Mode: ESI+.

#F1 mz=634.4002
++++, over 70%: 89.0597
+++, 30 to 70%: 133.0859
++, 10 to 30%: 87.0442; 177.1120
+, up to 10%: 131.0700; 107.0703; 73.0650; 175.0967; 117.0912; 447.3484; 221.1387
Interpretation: Likely formula C28H56O14 ([M+NH4]+, ion C28H60NO14+). Eluted at 184 s.
Structure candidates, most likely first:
- CC(C)(C)OC(=O)COCCOCCOCCOCCOCCOCCOCCOCCOCCOCCOCCO as [M+NH4]+ (10%)
- NCCOCCOCCOCCOCCOCCOCCOCCOCCOCCOCCOCCOCCOCCO as [M+H]+ (5%)
- C=COCCOCCOCCOCCOCCOCCOCCOCCOCCOCCOCCOCCOCCO as [M+NH4]+ (in silico) (5%)
- not listed (80%)

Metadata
Source given for the study: environmental samples
Mass spectrometer: Q Exactive
Method: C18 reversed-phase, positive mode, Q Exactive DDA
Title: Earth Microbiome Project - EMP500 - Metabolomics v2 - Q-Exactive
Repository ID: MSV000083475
